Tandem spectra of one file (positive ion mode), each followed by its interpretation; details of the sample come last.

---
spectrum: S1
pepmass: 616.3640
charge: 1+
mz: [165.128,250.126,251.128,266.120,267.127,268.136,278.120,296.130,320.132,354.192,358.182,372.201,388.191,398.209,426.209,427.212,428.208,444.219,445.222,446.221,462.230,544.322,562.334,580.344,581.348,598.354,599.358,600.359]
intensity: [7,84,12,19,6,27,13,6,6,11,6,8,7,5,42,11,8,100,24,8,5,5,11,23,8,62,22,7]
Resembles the [M+H]+ spectrum of Thuggacin A (CC=C(C)C=C(C)C(O)C(C)C(O)C(O)C1CC=CC=CC(O)CC(O)C(C)c2nc(cs2)C=C(CCCCCC)C(=O)O1, m/z 632.3616); the precursor differs by -O. 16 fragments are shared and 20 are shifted. So [M+H]+ of C35H53NO6S. Likely change: one oxygen fewer (a deoxy form). The scaffold is a hypothesis. Eluted at 14.5 min.
Annotated peaks: m/z 165.128 C11H17O+ | m/z 250.126 C14H20NOS+ | m/z 266.120 C14H20NO2S+ | m/z 267.127 C11H23O5S+ | m/z 268.136 C14H22NO2S+ | m/z 278.120 C15H20NO2S+ | m/z 296.130 C15H22NO3S+ | m/z 320.132 C17H22NO3S+ | m/z 358.182 C21H28NO2S+ | m/z 372.201 C22H30NO2S+ | m/z 426.209 C25H32NO3S+ (C10H22O3 lost) | m/z 444.219 C25H34NO4S+ (C10H20O2 lost) | m/z 544.322 C35H46NO2S+ (H8O4 lost) | m/z 562.334 C35H48NO3S+ (3 H2O lost) | m/z 580.344 C35H50NO4S+ (2 H2O lost) | m/z 598.354 C35H52NO5S+ (H2O lost)

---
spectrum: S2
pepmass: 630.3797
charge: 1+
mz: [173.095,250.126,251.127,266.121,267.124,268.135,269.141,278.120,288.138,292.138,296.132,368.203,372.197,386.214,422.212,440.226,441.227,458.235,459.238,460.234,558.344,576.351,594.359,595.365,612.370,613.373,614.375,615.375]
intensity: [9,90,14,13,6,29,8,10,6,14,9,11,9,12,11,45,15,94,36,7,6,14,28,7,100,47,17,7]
Level 3: related to the [M+H]+ ion of Thuggacin A, CC=C(C)C=C(C)C(O)C(C)C(O)C(O)C1CC=CC=CC(O)CC(O)C(C)c2nc(cs2)C=C(CCCCCC)C(=O)O1, with +CH2 -O (-1.9793 Da). 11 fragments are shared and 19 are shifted. That gives C36H55NO6S ([M+H]+). The link is tentative. Eluted at 14.9 min.
Annotated peaks: m/z 250.126 C14H20NOS+ | m/z 266.121 C14H20NO2S+ | m/z 268.135 C14H22NO2S+ | m/z 278.120 C15H20NO2S+ | m/z 296.132 C15H22NO3S+ | m/z 368.203 C23H30NOS+ | m/z 386.214 C23H32NO2S+ | m/z 422.212 C23H34O5S+• | m/z 440.226 C26H34NO3S+ (C10H22O3 lost) | m/z 458.235 C26H36NO4S+ (C10H20O2 lost) | m/z 576.351 C36H50NO3S+ (3 H2O lost) | m/z 594.359 C36H52NO4S+ (2 H2O lost) | m/z 612.370 C36H54NO5S+ (H2O lost)

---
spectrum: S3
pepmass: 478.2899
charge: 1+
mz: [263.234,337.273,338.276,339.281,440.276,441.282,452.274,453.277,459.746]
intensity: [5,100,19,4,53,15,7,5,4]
Fragments are those of a lysophosphatidylethanolamine. Mass fits LPE 18:2, C23H44NO7P, as [M+H]+. Eluted at 12.1 min.
Annotated peaks: m/z 337.273 C21H37O3+ (C2H8NO4P lost) | m/z 440.276 C20H43NO7P+ (C3H2 lost) | m/z 452.274 C21H43NO7P+ (C2H2 lost)

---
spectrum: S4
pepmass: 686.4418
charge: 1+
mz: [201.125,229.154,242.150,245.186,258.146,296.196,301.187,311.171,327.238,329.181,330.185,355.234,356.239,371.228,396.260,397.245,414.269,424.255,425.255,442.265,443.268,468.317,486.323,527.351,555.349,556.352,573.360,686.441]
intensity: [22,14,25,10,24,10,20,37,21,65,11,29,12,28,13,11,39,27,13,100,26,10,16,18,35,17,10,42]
C32H60N7O9+; most likely C32H59N7O9 as [M+H]+. No structure assigned. Class: Carboxylic acids and derivatives. Eluted at 6.4 min.
Annotated peaks: m/z 201.125 C12H15N3+• | m/z 229.154 C11H21N2O3+ | m/z 242.150 C11H20N3O3+ | m/z 245.186 C12H25N2O3+ | m/z 296.196 C15H26N3O3+ | m/z 301.187 C13H25N4O4+ | m/z 327.238 C16H31N4O3+ | m/z 425.255 C23H37O7+ | m/z 573.360 C26H49N6O8+ (C6H11NO lost) | m/z 686.441 precursor

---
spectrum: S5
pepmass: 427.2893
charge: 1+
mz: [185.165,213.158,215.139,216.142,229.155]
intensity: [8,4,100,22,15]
C21H39N4O5+; most likely C21H38N4O5 as [M+H]+. No structure assigned. Class: Polypeptides. Eluted at 4.0 min.
Candidates for C21H38N4O5 [M+H]+, with the chance of each: CC(C)CC(NC(=O)C(N)C(C)C)C(=O)N1CCCC1C(=O)NC(C(=O)O)C(C)C (30%) | CCC(C)C(NC(=O)C(N)C(C)C)C(=O)N1CCCC1C(=O)NC(C(=O)O)C(C)C (in silico) (6%) | CC(C)CC(N)C(=O)NC(C(=O)N1CCCC1C(=O)NC(C(=O)O)C(C)C)C(C)C (in silico) (3%) | CCC(C)C(N)C(=O)NC(C(=O)N1CCCC1C(=O)NC(C(=O)O)C(C)C)C(C)C (in silico) (3%) | something else (58%)
Annotated peaks: m/z 185.165 C10H21N2O+ | m/z 213.158 C11H21N2O2+ | m/z 215.139 C10H19N2O3+ | m/z 229.155 C11H21N2O3+ (C10H18N2O2 lost)

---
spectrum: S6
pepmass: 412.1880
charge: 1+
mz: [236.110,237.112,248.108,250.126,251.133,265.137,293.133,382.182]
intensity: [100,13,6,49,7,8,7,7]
[M+H]+ of C19H29N3O5S: Lipothiazole D, CC(C)CCCCCc1nc(C=CC(=O)NCC(=O)NC(CO)C(=O)O)cs1, or an isomer much like it. Class: Carboxylic acids and derivatives. Eluted at 9.8 min.
Candidates for C19H29N3O5S [M+H]+, with the chance of each: Lipothiazole D, CC(C)CCCCCc1nc(C=CC(=O)NCC(=O)NC(CO)C(=O)O)cs1 (99%) | something else (1%)
Annotated peaks: m/z 236.110 C13H18NOS+ (C6H12N2O4 lost) | m/z 248.108 C17H14NO+ (C2H16N2O4S lost) | m/z 250.126 C14H20NOS+ (C5H10N2O4 lost) | m/z 265.137 C14H21N2OS+ (C5H9NO4 lost) | m/z 293.133 C15H21N2O2S+ (C4H9NO3 lost) | m/z 382.182 C18H28N3O4S+ (CH2O lost)

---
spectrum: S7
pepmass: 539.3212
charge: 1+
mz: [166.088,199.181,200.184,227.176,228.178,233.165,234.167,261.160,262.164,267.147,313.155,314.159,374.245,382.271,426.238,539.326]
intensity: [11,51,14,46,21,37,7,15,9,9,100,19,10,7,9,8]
C30H43N4O5+; most likely C30H42N4O5 as [M+H]+. No structure assigned. Class: Polypeptides. Eluted at 6.9 min.
Candidates for C30H42N4O5 [M+H]+, with the chance of each: CC(C)CC(N)C(=O)NC(CC(C)C)C(=O)NC(Cc1ccccc1)C(=O)NC(Cc1ccccc1)C(=O)O (18%) | CCC(C)C(N)C(=O)NC(CC(C)C)C(=O)NC(Cc1ccccc1)C(=O)NC(Cc1ccccc1)C(=O)O (in silico) (7%) | CCC(C)C(N)C(=O)NC(C(=O)NC(Cc1ccccc1)C(=O)NC(Cc1ccccc1)C(=O)O)C(C)CC (in silico) (6%) | CCC(C)C(NC(=O)C(N)CC(C)C)C(=O)NC(Cc1ccccc1)C(=O)NC(Cc1ccccc1)C(=O)O (in silico) (5%) | something else (64%)
Annotated peaks: m/z 199.181 C11H23N2O+ | m/z 227.176 C12H23N2O2+ | m/z 233.165 C14H21N2O+ | m/z 261.160 C15H21N2O2+ | m/z 262.164 C12H24NO5+ | m/z 313.155 C18H21N2O3+ | m/z 426.238 C24H32N3O4+ (C6H11NO lost) | m/z 539.326 precursor

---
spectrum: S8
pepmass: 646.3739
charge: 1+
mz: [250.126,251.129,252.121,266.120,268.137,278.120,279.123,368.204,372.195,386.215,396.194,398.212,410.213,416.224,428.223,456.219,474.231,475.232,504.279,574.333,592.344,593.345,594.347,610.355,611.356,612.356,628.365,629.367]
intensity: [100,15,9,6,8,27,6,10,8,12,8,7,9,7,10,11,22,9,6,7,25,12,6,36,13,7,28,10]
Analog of Thuggacin B (CC=C(C)C=C(C)C(O)C(C)C(O)C1OC(=O)C(CCCCCC)=Cc2csc(n2)C(C)C(O)CC(O)C=CC=CCC1O); mass difference +14.0157, +CH2. (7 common, 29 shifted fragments) That gives C36H55NO7S ([M+H]+). Reads as one more CH2 (methylated form or homolog). Eluted at 12.8 min.
Annotated peaks: m/z 250.126 C14H20NOS+ | m/z 252.121 C13H18NO4+ | m/z 266.120 C14H20NO2S+ | m/z 268.137 C14H22NO2S+ | m/z 278.120 C15H20NO2S+ | m/z 410.213 C25H32NO2S+ | m/z 416.224 C24H34NO3S+ | m/z 456.219 C26H34NO4S+ (C10H22O3 lost) | m/z 474.231 C26H36NO5S+ (C10H20O2 lost) | m/z 574.333 C36H48NO3S+ (H8O4 lost) | m/z 592.344 C36H50NO4S+ (3 H2O lost) | m/z 610.355 C36H52NO5S+ (2 H2O lost) | m/z 628.365 C36H54NO6S+ (H2O lost)

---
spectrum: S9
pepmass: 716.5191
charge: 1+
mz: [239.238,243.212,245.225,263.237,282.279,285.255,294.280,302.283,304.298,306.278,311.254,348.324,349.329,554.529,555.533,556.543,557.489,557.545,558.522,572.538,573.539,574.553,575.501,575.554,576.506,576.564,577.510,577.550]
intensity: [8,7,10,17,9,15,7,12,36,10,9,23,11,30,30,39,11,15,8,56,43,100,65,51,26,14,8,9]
PE 34:2, C39H74NO8P, [M+H]+; phosphatidylethanolamine by its class-specific fragments. Eluted at 19.0 min.
Annotated peaks: m/z 239.238 C16H31O+ | m/z 243.212 C18H27+ | m/z 245.225 C18H29+ | m/z 263.237 C18H31O+ | m/z 282.279 C18H36NO+ | m/z 294.280 C19H36NO+ | m/z 302.283 C21H36N+ | m/z 304.298 C21H38N+ | m/z 306.278 C20H36NO+ | m/z 348.324 C23H42NO+ | m/z 554.529 C38H68NO+ (CH7O7P lost) | m/z 555.533 C35H71O4+ (C4H4NO4P lost) | m/z 556.543 C38H70NO+ (CH5O7P lost) | m/z 557.489 C37H65O3+ (C2H10NO5P lost) | m/z 558.522 C37H68NO2+ (C2H7O6P lost) | m/z 572.538 C38H70NO2+ (CH5O6P lost) | m/z 574.553 C38H72NO2+ (CH3O6P lost) | m/z 575.501 C37H67O4+ (C2H8NO4P lost)

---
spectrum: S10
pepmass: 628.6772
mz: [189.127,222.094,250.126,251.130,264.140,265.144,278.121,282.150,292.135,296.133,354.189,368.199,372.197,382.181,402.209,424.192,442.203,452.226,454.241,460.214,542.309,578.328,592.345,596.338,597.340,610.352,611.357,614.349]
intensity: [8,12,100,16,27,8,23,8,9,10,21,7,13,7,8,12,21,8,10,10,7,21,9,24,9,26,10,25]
Not annotated. Eluted at 13.1 min.

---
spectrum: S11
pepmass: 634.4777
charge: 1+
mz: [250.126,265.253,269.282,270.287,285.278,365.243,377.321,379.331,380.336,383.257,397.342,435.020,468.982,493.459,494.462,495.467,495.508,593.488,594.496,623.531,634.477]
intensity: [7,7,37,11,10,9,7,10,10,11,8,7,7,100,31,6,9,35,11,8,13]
Ion formula C34H69NO7P+; adduct and structure open. Class: Glycerophospholipids. Eluted at 20.1 min.
Annotated peaks: m/z 265.253 C18H33O+ | m/z 269.282 C18H37O+ | m/z 285.278 C18H37O2+ | m/z 365.243 C18H38O5P+ | m/z 379.331 C21H48O3P+ | m/z 383.257 C18H40O6P+ | m/z 493.459 C32H61O3+ (C2H8NO4P lost) | m/z 634.477 precursor

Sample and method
Source: Sorangium cellulosum
Mass spectrometer: maXis 4G
Strain: So ceGT47
Method: SPL-MS2
Extract: culture extract
Medium: P medium
Dataset: Sorangium cellulosum So ce38 and So ceGT47, various media, auto-MS2 and SPL-MS2
